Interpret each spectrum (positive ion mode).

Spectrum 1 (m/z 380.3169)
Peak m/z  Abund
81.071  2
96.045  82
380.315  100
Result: The ion is C23H42NO3+. Observed at 559 s.
Peak formulas, by exact mass: 96.045: C5H6NO+; 380.315: precursor

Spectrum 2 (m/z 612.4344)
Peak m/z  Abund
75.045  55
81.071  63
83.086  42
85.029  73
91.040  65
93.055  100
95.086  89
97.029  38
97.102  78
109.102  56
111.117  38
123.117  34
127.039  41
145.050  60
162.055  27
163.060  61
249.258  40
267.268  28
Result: The ion is C30H62NO11+. Observed at 560 s.
Peak formulas, by exact mass: 75.045: C3H7O2+; 81.071: C6H9+; 83.086: C6H11+; 85.029: C4H5O2+; 91.040: C3H7O3+; 93.055: C3H9O3+; 95.086: C7H11+; 97.029: C5H5O2+; 97.102: C7H13+; 109.102: C8H13+; 111.117: C8H15+; 123.117: C9H15+; 127.039: C6H7O3+; 145.050: C6H9O4+; 162.055: C9H8NO2+; 163.060: C6H11O5+; 249.258: C18H33+; 267.268: C18H35O+

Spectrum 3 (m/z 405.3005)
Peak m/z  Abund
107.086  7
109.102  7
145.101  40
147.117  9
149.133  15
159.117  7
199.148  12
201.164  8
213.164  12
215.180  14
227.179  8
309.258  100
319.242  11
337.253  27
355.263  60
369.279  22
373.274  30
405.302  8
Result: Neutral formula C25H40O4 ([M+H]+); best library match methyl (3alpha)-3-hydroxy-12-oxocholan-24-oate, SMILES C1CC2C3CCC4CC(O)CCC4(C)C3CC(=O)C2(C)C1C(C)CCC(=O)OC. A positional isomer or stereoisomer could give the same spectrum. Belongs to Lipids and lipid-like molecules / Steroids and steroid derivatives. Observed at 561 s.
Peak formulas, by exact mass: 107.086: C8H11+; 109.102: C8H13+; 145.101: C11H13+; 147.117: C11H15+; 149.133: C11H17+; 159.117: C12H15+; 199.148: C15H19+; 201.164: C15H21+; 213.164: C16H21+; 215.180: C16H23+; 227.179: C17H23+; 309.258: C23H33+; 319.242: C24H31+; 337.253: C24H33O+; 355.263: C24H35O2+; 369.279: C25H37O2+; 373.274: C24H37O3+; 405.302: precursor

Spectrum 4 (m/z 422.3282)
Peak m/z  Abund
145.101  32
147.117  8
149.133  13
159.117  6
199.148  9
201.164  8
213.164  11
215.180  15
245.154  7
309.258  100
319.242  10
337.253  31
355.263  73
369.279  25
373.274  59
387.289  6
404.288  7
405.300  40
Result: [M+NH4]+ of C25H40O4: methyl (3alpha)-3-hydroxy-12-oxocholan-24-oate, COC(=O)CCC(C)C1CCC2C3CCC4CC(O)CCC4(C)C3CC(=O)C12C, or an isomer much like it. Likely class: Steroids and steroid derivatives. Observed at 561 s.
Candidates for C25H40O4 [M+NH4]+, with the chance of each: methyl (3alpha)-3-hydroxy-12-oxocholan-24-oate, COC(=O)CCC(C)C1CCC2C3CCC4CC(O)CCC4(C)C3CC(=O)C12C 0.36; COC1CCC2(C)C(CCC3C2CC(=O)C2(C)C(C(C)CCC(=O)O)CCC32)C1 0.09; COC(=O)CCC(C)C1CCC2C3CCC4CCCCC4(C)C3C(O)C(=O)C12C 0.03; none of these 0.52
Peak formulas, by exact mass: 145.101: C11H13+; 147.117: C11H15+; 149.133: C11H17+; 159.117: C12H15+; 199.148: C15H19+; 201.164: C15H21+; 213.164: C16H21+; 215.180: C16H23+; 309.258: C23H33+; 319.242: C24H31+; 337.253: C24H33O+; 355.263: C24H35O2+; 369.279: C25H37O2+; 373.274: C24H37O3+; 387.289: C25H39O3+; 405.300: C25H41O4+

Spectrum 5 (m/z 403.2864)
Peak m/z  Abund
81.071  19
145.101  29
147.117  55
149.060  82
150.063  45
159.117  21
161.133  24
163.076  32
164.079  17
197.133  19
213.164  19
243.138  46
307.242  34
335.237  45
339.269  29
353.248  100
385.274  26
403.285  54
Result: The ion is C25H39O4+. Likely class: Steroids and steroid derivatives. Observed at 563 s.
Candidates, with the chance of each: COC(=O)CCC(C)C1CCC2C3CCC4CC(O)CCC4(C)C3=CC(=O)C12C as [M+H]+ 0.23; COC(=O)CCC(C)C1CCC2C3C(O)CC4CC(O)CCC4(C)C3CC(=O)C12C as [M+H-H2O]+ 0.06; none of these 0.71
Peak formulas, by exact mass: 81.071: C6H9+; 145.101: C11H13+; 147.117: C11H15+; 149.060: C9H9O2+; 159.117: C12H15+; 161.133: C12H17+; 163.076: C10H11O2+; 197.133: C15H17+; 213.164: C16H21+; 243.138: C16H19O2+; 307.242: C23H31+; 335.237: C24H31O+; 339.269: C24H35O+; 353.248: C24H33O2+; 385.274: C25H37O3+; 403.285: precursor

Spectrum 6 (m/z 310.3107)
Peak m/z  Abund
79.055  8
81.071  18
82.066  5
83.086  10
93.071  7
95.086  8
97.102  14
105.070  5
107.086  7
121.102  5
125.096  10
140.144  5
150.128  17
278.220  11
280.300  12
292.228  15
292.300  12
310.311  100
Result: The ion is C20H40NO+. Observed at 563 s.
Peak formulas, by exact mass: 79.055: C6H7+; 81.071: C6H9+; 82.066: C5H8N+; 83.086: C6H11+; 93.071: C7H9+; 95.086: C7H11+; 97.102: C7H13+; 105.070: C8H9+; 107.086: C8H11+; 121.102: C9H13+; 125.096: C8H13O+; 140.144: C9H18N+; 150.128: C10H16N+; 280.300: C19H38N+; 292.300: C20H38N+; 310.311: precursor

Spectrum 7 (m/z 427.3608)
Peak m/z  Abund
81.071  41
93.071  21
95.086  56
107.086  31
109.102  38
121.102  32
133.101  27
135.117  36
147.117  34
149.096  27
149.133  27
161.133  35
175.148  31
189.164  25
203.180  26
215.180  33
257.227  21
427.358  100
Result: The ion is C29H47O2+. Likely class: Steroids and steroid derivatives. Observed at 564 s.
Peak formulas, by exact mass: 81.071: C6H9+; 93.071: C7H9+; 95.086: C7H11+; 107.086: C8H11+; 109.102: C8H13+; 121.102: C9H13+; 133.101: C10H13+; 135.117: C10H15+; 147.117: C11H15+; 149.096: C10H13O+; 149.133: C11H17+; 161.133: C12H17+; 175.148: C13H19+; 189.164: C14H21+; 203.180: C15H23+; 215.180: C16H23+; 257.227: C19H29+; 427.358: precursor

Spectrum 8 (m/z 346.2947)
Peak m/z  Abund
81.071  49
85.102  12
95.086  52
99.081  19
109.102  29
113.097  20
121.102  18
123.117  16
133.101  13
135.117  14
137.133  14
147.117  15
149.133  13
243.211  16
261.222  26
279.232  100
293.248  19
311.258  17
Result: C19H40NO4+; most likely C19H36O4 as [M+NH4]+. No structure assigned. Observed at 566 s.
Peak formulas, by exact mass: 81.071: C6H9+; 85.102: C6H13+; 95.086: C7H11+; 99.081: C6H11O+; 109.102: C8H13+; 113.097: C7H13O+; 121.102: C9H13+; 123.117: C9H15+; 133.101: C10H13+; 135.117: C10H15+; 137.133: C10H17+; 147.117: C11H15+; 149.133: C11H17+; 243.211: C18H27+; 261.222: C18H29O+; 279.232: C18H31O2+; 293.248: C19H33O2+; 311.258: C19H35O3+

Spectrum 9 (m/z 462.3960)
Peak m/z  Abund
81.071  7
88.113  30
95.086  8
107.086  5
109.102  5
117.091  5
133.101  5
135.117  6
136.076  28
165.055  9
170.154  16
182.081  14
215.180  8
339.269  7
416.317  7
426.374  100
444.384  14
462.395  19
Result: C29H52NO3+; most likely C29H51NO3 as [M+H]+. No structure assigned. Likely class: Steroids and steroid derivatives. Observed at 569 s.
Peak formulas, by exact mass: 81.071: C6H9+; 88.113: C5H14N+; 95.086: C7H11+; 107.086: C8H11+; 109.102: C8H13+; 117.091: C6H13O2+; 133.101: C10H13+; 135.117: C10H15+; 136.076: C8H10NO+; 165.055: C9H9O3+; 170.154: C10H20NO+; 182.081: C9H12NO3+; 215.180: C16H23+; 426.374: C29H48NO+; 444.384: C29H50NO2+; 462.395: precursor

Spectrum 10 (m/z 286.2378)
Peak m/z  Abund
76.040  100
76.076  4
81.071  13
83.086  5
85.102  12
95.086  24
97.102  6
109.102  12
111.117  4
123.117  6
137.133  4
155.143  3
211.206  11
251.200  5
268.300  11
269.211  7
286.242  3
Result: Formula C16H31NO3, ion [M+H]+. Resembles Gly-C14:0 (CCCCCCCCCCCCCC(=O)NCC(=O)O) but not peak for peak; possibly an isomer. Branching and double-bond position are not determined by this spectrum. (Organic acids and derivatives > Carboxylic acids and derivatives). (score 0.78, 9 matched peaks). Observed at 570 s.
Peak formulas, by exact mass: 76.040: C2H6NO2+; 81.071: C6H9+; 85.102: C6H13+; 95.086: C7H11+; 97.102: C7H13+; 109.102: C8H13+; 123.117: C9H15+; 137.133: C10H17+; 211.206: C14H27O+

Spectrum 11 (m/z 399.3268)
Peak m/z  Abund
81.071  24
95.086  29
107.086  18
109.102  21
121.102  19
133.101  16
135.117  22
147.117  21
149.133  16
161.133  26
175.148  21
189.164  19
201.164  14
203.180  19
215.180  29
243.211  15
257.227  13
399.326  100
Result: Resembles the [M+H-2H2O]+ spectrum of ChenoDeoxyCholic acid (CC(CCC(=O)O)C1CCC2C3C(O)CC4CC(O)CCC4(C)C3CCC12C, m/z 357.2788); the precursor differs by +C3H6. That gives C27H43O2+. Observed at 575 s.
Peak formulas, by exact mass: 81.071: C6H9+; 95.086: C7H11+; 107.086: C8H11+; 109.102: C8H13+; 121.102: C9H13+; 133.101: C10H13+; 135.117: C10H15+; 147.117: C11H15+; 149.133: C11H17+; 161.133: C12H17+; 175.148: C13H19+; 189.164: C14H21+; 201.164: C15H21+; 203.180: C15H23+; 215.180: C16H23+; 243.211: C18H27+; 257.227: C19H29+; 399.326: precursor

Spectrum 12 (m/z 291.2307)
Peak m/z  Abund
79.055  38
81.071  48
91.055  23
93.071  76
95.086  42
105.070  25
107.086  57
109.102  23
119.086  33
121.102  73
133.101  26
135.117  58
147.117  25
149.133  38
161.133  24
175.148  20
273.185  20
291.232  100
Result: The ion is C19H31O2+. Likely class: Fatty Acyls. Possibly formed in the source. Observed at 576 s.
Peak formulas, by exact mass: 79.055: C6H7+; 81.071: C6H9+; 91.055: C7H7+; 93.071: C7H9+; 95.086: C7H11+; 105.070: C8H9+; 107.086: C8H11+; 109.102: C8H13+; 119.086: C9H11+; 121.102: C9H13+; 133.101: C10H13+; 135.117: C10H15+; 147.117: C11H15+; 149.133: C11H17+; 161.133: C12H17+; 175.148: C13H19+; 291.232: precursor

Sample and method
Sample origin: Mus musculus
Acquired on: Q Exactive
Preparation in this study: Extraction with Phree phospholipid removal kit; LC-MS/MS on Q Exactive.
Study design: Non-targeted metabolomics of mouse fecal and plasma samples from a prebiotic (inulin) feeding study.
Extract: Phree phospholipid removal kit
Material: feces
Treatment: inulin prebiotic
Data set: Plasma and Fecal Samples
Tags: metabolomics, plasma
Accession: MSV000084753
